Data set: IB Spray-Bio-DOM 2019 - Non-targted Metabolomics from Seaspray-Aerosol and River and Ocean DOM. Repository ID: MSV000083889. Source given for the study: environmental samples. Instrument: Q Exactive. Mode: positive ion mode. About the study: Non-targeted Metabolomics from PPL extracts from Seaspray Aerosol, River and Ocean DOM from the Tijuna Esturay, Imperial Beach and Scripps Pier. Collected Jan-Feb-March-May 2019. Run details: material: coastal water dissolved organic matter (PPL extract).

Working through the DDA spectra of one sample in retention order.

Spectrum(title=1, precursor=315.1782, z="1+", rt_seconds=346, ms2=[(163.0729, 999), (177.0887, 172), (239.1249, 114, "C11H20NaO4+ loss of C3H8O2"), (209.1149, 89, "C10H18NaO3+ loss of C4H10O3"), (207.0987, 42)])
ID: C14H28NaO6+; most likely C14H28O6 as [M+Na]+. No structure assigned. Another ion of the same compound would help confirm this.

Spectrum(title=2, precursor=227.0918, z="1+", rt_seconds=351, ms2=[(149.0600, 999, "C9H9O2+ loss of C2H6O3"), (167.0705, 465, "C9H11O3+ loss of C2H4O2"), (123.0442, 176, "C7H7O2+ loss of C4H8O3"), (121.0650, 163, "C8H9O+ loss of C3H6O4"), (95.0493, 102, "C6H7O+ loss of C5H8O4"), (107.0857, 56, "C8H11+ loss of C3H4O5"), (93.0701, 47, "C7H9+ loss of C4H6O5"), (149.0959, 43, "C10H13O+ loss of CH2O4")])
ID: C11H15O5+; most likely C11H14O5 as [M+H]+. No structure assigned.

Spectrum(title=3, precursor=226.1441, z="1+", rt_seconds=359, ms2=[(194.1178, 999, "C11H16NO2+ loss of CH4O"), (166.1229, 257, "C10H16NO+ loss of C2H4O2"), (226.1439, 255, "C12H20NO3+ precursor"), (176.1069, 79, "C11H14NO+ loss of CH6O2"), (150.0914, 67, "C9H12NO+ loss of C3H8O2"), (208.1329, 51, "C12H18NO2+ loss of H2O"), (149.0964, 47, "C10H13O+ loss of C2H7NO2"), (121.1014, 44, "C9H13+ loss of C3H7NO3"), (148.1117, 44, "C10H14N+ loss of C2H6O3"), (110.0603, 40, "C6H8NO+ loss of C6H12O2")])
ID: C12H20NO3+; most likely C12H19NO3 as [M+H]+. No structure assigned.

Spectrum(title=4, precursor=590.3392, z="1+", rt_seconds=361, ms2=[(117.0548, 999, "C5H9O3+"), (87.0443, 477, "C4H7O2+"), (99.0442, 375, "C5H7O2+"), (131.0705, 236, "C6H11O3+"), (161.0811, 98, "C7H13O4+"), (115.0756, 78, "C6H11O2+"), (89.0599, 78, "C4H9O2+"), (175.0968, 63, "C8H15O4+"), (133.0861, 52), (590.3408, 45, "C25H52NO14+ precursor"), (158.1178, 42, "C8H16NO2+")])
ID: C25H52NO14+; most likely C25H48O14 as [M+NH4]+. No structure assigned.
Structure candidates for C25H48O14 [M+NH4]+, most likely first: COC(=O)CCOCCOCCOCCOCCOCCOCCOCCOCCOCCOCCC(=O)O 26%; CC(=O)OCCOCCOCCOCCOCCOCCOCCOCCOCCOCCOCCC(=O)O 5%; COC(=O)CCOCCOCCOCCOCCOCCOCCOCCOCCOCCOCC(=O)OC 3%; none of these 66%

Spectrum(title=5, precursor=285.1813, z="1+", rt_seconds=363, ms2=[(144.0656, 999, "C6H10NO3+ loss of C8H15NO"), (84.0446, 329, "C4H6NO+"), (143.0817, 315, "C6H11N2O2+ loss of C8H14O2"), (125.0962, 198, "C8H13O+ loss of C6H12N2O3"), (83.0606, 129, "C4H7N2+"), (97.1013, 108, "C7H13+ loss of C7H12N2O4"), (142.1228, 105, "C8H16NO+ loss of C6H9NO3"), (161.0923, 97, "C6H13N2O3+ loss of C8H12O"), (142.0501, 53, "C6H8NO3+ loss of C8H17NO"), (285.1816, 53, "C14H25N2O4+ precursor"), (116.0706, 45, "C5H10NO2+ loss of C9H15NO2")])
ID: C14H25N2O4+; most likely C14H24N2O4 as [M+H]+. No structure assigned. Class: Carboxylic acids and derivatives.
Structure candidates, most likely first: CCCCCC=CC(=O)NC(CCC(N)=O)C(=O)OC as [M+H]+ (in silico) 15%; CCCCCC(O)CC(=O)NC(CCC(N)=O)C(=O)OC as [M+H-H2O]+ (in silico) 5%; none of these 80%

Spectrum(title=6, precursor=304.2124, z="1+", rt_seconds=372, ms2=[(106.0864, 999, "C4H12NO2+ loss of C11H18O3"), (88.0759, 935, "C4H10NO+"), (286.2022, 360, "C15H28NO4+ loss of H2O"), (304.2137, 299, "C15H30NO5+ precursor"), (243.1595, 280, "C13H23O4+ loss of C2H7NO"), (272.1862, 87), (121.1014, 71), (139.1119, 54, "C9H15O+ loss of C6H15NO4"), (81.0702, 44, "C6H9+")])
ID: Level 3: related to the [M+H]+ ion of a known compound, O=C(CCCCCCCCCO)N(CCO)CCO, with +CO (+27.9949 Da). (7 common, 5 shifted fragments) That gives C15H29NO5 ([M+H]+). The scaffold is a hypothesis.

Spectrum(title=7, precursor=372.2022, z="1+", rt_seconds=373, ms2=[(126.0915, 999, "C7H12NO+"), (212.1285, 312, "C11H18NO3+ loss of C7H12O4"), (83.0858, 248, "C6H11+"), (213.1365, 128), (214.1442, 88, "C11H20NO3+ loss of C7H10O4"), (196.1334, 88, "C11H18NO2+ loss of C7H12O5"), (372.2001, 84, "C18H30NO7+ precursor"), (194.1178, 56, "C11H16NO2+ loss of C7H14O5"), (115.0756, 43, "C6H11O2+"), (99.0442, 41, "C5H7O2+")])
ID: Tentative composition C18H30NO7+.

Spectrum(title=8, precursor=323.1969, z="1+", rt_seconds=373, ms2=[(126.0915, 999, "C7H12NO+ loss of C10H15NO3"), (291.1707, 622, "C16H23N2O3+ loss of CH4O"), (166.0865, 439, "C9H12NO2+ loss of C8H15NO2"), (83.0857, 286, "C6H11+"), (117.0547, 205, "C5H9O3+"), (323.1980, 87, "C17H27N2O4+ precursor"), (198.1126, 82, "C10H16NO3+ loss of C7H11NO"), (138.0915, 42, "C8H12NO+ loss of C9H15NO3")])
ID: The ion is C17H27N2O4+.

Spectrum(title=9, precursor=265.2013, z="1+", rt_seconds=374, ms2=[(89.0599, 999, "C4H9O2+ loss of C9H20O3"), (101.0963, 609, "C6H13O+ loss of C7H16O4"), (145.1225, 182, "C8H17O2+ loss of C5H12O3"), (83.0858, 175, "C6H11+ loss of C7H18O5"), (189.1488, 126), (133.0861, 124), (103.0755, 98, "C5H11O2+ loss of C8H18O3"), (265.2020, 79, "C13H29O5+ precursor"), (87.0443, 79, "C4H7O2+ loss of C9H22O3"), (117.0912, 71, "C6H13O2+ loss of C7H16O3")])
ID: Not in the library, but it fragments like Tetraethyleneglycol monobutyl ether (CCCCOCCOCCOCCOCCO) offset by +14.0157 = +CH2. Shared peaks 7, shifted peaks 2. So [M+H]+ of C13H28O5. Treat the relationship as a lead only.

Spectrum(title=10, precursor=240.1234, z="1+", rt_seconds=375, ms2=[(150.0915, 999, "C9H12NO+ loss of C3H6O3"), (115.0755, 149, "C6H11O2+ loss of C6H7NO2"), (182.1178, 123, "C10H16NO2+ loss of C2H2O2"), (194.1176, 84, "C11H16NO2+ loss of CH2O2"), (240.1232, 80, "C12H18NO4+ precursor"), (190.0863, 75, "C11H12NO2+ loss of CH6O2"), (222.1127, 55, "C12H16NO3+ loss of H2O"), (162.0912, 40, "C10H12NO+ loss of C2H6O3")])
ID: C12H18NO4+; most likely C12H17NO4 as [M+H]+. No structure assigned.

Spectrum(title=11, precursor=304.2487, z="1+", rt_seconds=387, ms2=[(106.0865, 999, "C4H12NO2+ loss of C12H22O2"), (88.0759, 860, "C4H10NO+"), (304.2497, 420, "C16H34NO4+ precursor"), (286.2383, 313, "C16H32NO3+ loss of H2O"), (243.1960, 134, "C14H27O3+ loss of C2H7NO"), (237.1126, 48)])
ID: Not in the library, but it fragments like a known compound (O=C(CCCCCCCCCO)N(CCO)CCO) offset by +28.0313 = +C2H4. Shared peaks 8, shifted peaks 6. That gives C16H33NO4 ([M+H]+). Suggests C2H4 more (chain two carbons longer, or two methyls). The formula is firmer than the structure.

Spectrum(title=12, precursor=283.1697, z="1+", rt_seconds=391, ms2=[(283.1700, 999, "C19H23O2+ precursor"), (147.0806, 715, "C10H11O+ loss of C9H12O"), (173.0963, 531, "C12H13O+ loss of C7H10O"), (121.0649, 454, "C8H9O+ loss of C11H14O"), (187.1120, 396, "C13H15O+ loss of C6H8O"), (149.0963, 357, "C10H13O+ loss of C9H10O"), (97.0649, 337, "C6H9O+ loss of C13H14O"), (265.1614, 275), (125.0963, 239, "C8H13O+ loss of C11H10O"), (135.0806, 213, "C9H11O+ loss of C10H12O"), (233.1176, 174), (201.1276, 161, "C14H17O+ loss of C5H6O"), (159.0807, 155, "C11H11O+ loss of C8H12O"), (205.1225, 153, "C13H17O2+ loss of C6H6"), (161.0963, 150, "C11H13O+ loss of C8H10O"), (83.0493, 144, "C5H7O+"), (223.1128, 142, "C16H15O+ loss of C3H8O"), (171.0806, 137, "C12H11O+ loss of C7H12O"), (105.0700, 133, "C8H9+ loss of C11H14O2"), (145.1014, 129, "C11H13+ loss of C8H10O2"), (107.0856, 128, "C8H11+ loss of C11H12O2"), (123.0806, 120, "C8H11O+ loss of C11H12O")])
ID: The ion is C19H23O2+. Class: Steroids and steroid derivatives.

Spectrum(title=13, precursor=194.1179, z="1+", rt_seconds=392, ms2=[(194.1177, 999, "C11H16NO2+ precursor"), (138.1280, 539, "C9H16N+ loss of C2O2"), (166.1229, 419, "C10H16NO+ loss of CO"), (124.1123, 347, "C8H14N+ loss of C3H2O2"), (152.1072, 278, "C9H14NO+ loss of C2H2O"), (97.1014, 241, "C7H13+ loss of C4H3NO2"), (98.0602, 121, "C5H8NO+ loss of C6H8O"), (107.0857, 64, "C8H11+ loss of C3H5NO2"), (124.0761, 45, "C7H10NO+ loss of C4H6O"), (109.0650, 43, "C7H9O+ loss of C4H7NO"), (106.0734, 43), (110.0602, 42, "C6H8NO+ loss of C5H8O"), (96.0809, 42, "C6H10N+ loss of C5H6O2"), (121.1013, 39, "C9H13+ loss of C2H3NO2"), (93.0700, 39, "C7H9+ loss of C4H7NO2"), (134.1048, 34), (134.0685, 31), (105.0701, 30, "C8H9+ loss of C3H7NO2"), (81.0701, 29, "C6H9+ loss of C5H7NO2"), (95.0856, 28, "C7H11+ loss of C4H5NO2"), (135.0443, 28), (79.0544, 22, "C6H7+ loss of C5H9NO2")])
ID: Level 3: related to the [M+H-H2O]+ ion of a known compound, CC1(C)C2CCC1(C(=O)O)C(=O)C2, with +CH3N (+29.0265 Da). (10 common, 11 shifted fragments) That gives C11H16NO2+. Treat the relationship as a lead only.

Spectrum(title=14, precursor=470.1877, z="1+", rt_seconds=392, ms2=[(183.0656, 999, "C9H11O4+"), (131.0705, 182, "C6H11O3+"), (117.0548, 122, "C5H9O3+"), (123.0442, 114, "C7H7O2+"), (95.0493, 95, "C6H7O+"), (125.0599, 89, "C7H9O2+"), (101.0600, 84, "C5H9O2+"), (157.0498, 81, "C7H9O4+"), (99.0443, 70, "C5H7O2+"), (155.0705, 65, "C8H11O3+"), (93.0337, 62, "C6H5O+"), (115.0756, 60, "C6H11O2+"), (109.0286, 55, "C6H5O2+"), (255.0867, 53, "C12H15O6+"), (97.0650, 46, "C6H9O+")])
ID: C18H32NO13+; most likely C18H28O13 as [M+NH4]+. No structure assigned.

Spectrum(title=15, precursor=344.2439, z="1+", rt_seconds=393, ms2=[(144.1021, 999, "C7H14NO2+"), (99.0442, 310, "C5H7O2+"), (344.2448, 268, "C18H34NO5+ precursor"), (115.0756, 260, "C6H11O2+"), (112.0759, 237, "C6H10NO+"), (84.0810, 153, "C5H10N+")])
ID: The ion is C18H34NO5+.

Spectrum(title=16, precursor=270.1341, z="1+", rt_seconds=395, ms2=[(189.0548, 999, "C11H9O3+ loss of C2H11NO2"), (161.0600, 404, "C10H9O2+ loss of C3H11NO3"), (221.0812, 202, "C12H13O4+ loss of CH7NO"), (193.0862, 150, "C11H13O3+ loss of C2H7NO2"), (253.1075, 92, "C13H17O5+ loss of NH3")])
ID: The ion is C13H20NO5+.

Spectrum(title=17, precursor=220.1086, z="1+", rt_seconds=401, ms2=[(220.1091, 999, "C11H14N3O2+ precursor"), (87.0443, 531, "C4H7O2+ loss of C7H7N3"), (134.0715, 121, "C7H8N3+ loss of C4H6O2"), (146.0598, 47, "C9H8NO+ loss of C2H6N2O"), (118.0653, 40, "C8H8N+ loss of C3H6N2O2"), (162.0911, 33, "C10H12NO+ loss of CH2N2O"), (160.0750, 32), (131.0494, 28, "C9H7O+ loss of C2H7N3O"), (202.0882, 24), (147.0441, 22, "C9H7O2+ loss of C2H7N3")])
ID: C11H14N3O2+; most likely C11H13N3O2 as [M+H]+. No structure assigned.

Spectrum(title=18, precursor=310.2011, z="1+", rt_seconds=402, ms2=[(145.0861, 999, "C7H13O3+ loss of C10H15NO"), (85.0286, 231, "C4H5O2+"), (87.0442, 103, "C4H7O2+"), (310.2052, 78, "C17H28NO4+ precursor"), (131.0704, 60, "C6H11O3+ loss of C11H17NO")])
ID: The ion is C17H28NO4+.

Spectrum(title=19, precursor=289.1551, z="1+", rt_seconds=403, ms2=[(150.0552, 999, "C8H8NO2+ loss of C8H13NO"), (289.1541, 792, "C16H21N2O3+ precursor"), (138.0915, 726, "C8H12NO+ loss of C8H9NO2"), (122.0602, 696, "C7H8NO+ loss of C9H13NO2"), (164.0708, 444, "C9H10NO2+ loss of C7H11NO"), (97.0650, 394, "C6H9O+ loss of C10H12N2O2"), (108.0445, 355, "C6H6NO+ loss of C10H15NO2"), (140.1071, 321, "C8H14NO+ loss of C8H7NO2"), (272.1285, 241, "C16H18NO3+ loss of NH3"), (133.1013, 199), (230.1181, 189, "C14H16NO2+ loss of C2H5NO"), (95.0856, 172, "C7H11+ loss of C9H10N2O3"), (136.0759, 159, "C8H10NO+ loss of C8H11NO2"), (117.0548, 149, "C5H9O3+ loss of C11H12N2"), (147.1170, 149, "C11H15+ loss of C5H6N2O3"), (152.0707, 145, "C8H10NO2+ loss of C8H11NO"), (244.1337, 142, "C15H18NO2+ loss of CH3NO"), (257.1292, 130, "C15H17N2O2+ loss of CH4O"), (202.1227, 118, "C13H16NO+ loss of C3H5NO2"), (119.0857, 102, "C9H11+ loss of C7H10N2O3"), (81.0702, 95, "C6H9+"), (161.1326, 93, "C12H17+ loss of C4H4N2O3")])
ID: Tentative composition C16H21N2O3+.

Spectrum(title=20, precursor=736.4333, z="1+", rt_seconds=403, ms2=[(117.0548, 999, "C5H9O3+"), (101.0599, 681, "C5H9O2+"), (89.0599, 200, "C4H9O2+"), (133.0862, 96), (161.0810, 88, "C7H13O4+"), (87.0442, 55, "C4H7O2+"), (103.0756, 45, "C5H11O2+")])
ID: C32H66NO17+; most likely C32H62O17 as [M+NH4]+. No structure assigned. Class: Carboxylic acids and derivatives.
Structure candidates for C32H62O17 [M+NH4]+, most likely first: CCOC(=O)CCOCCOCCOCCOCCOCCOCCOCCOCCOCCOCCOCCOCCOCC(=O)OC 18%; COC(=O)CCOCCOCCOCCOCCOCCOCCOCCOCCOCCOCCOCCOCCOCCC(=O)OC 16%; none of these 66%
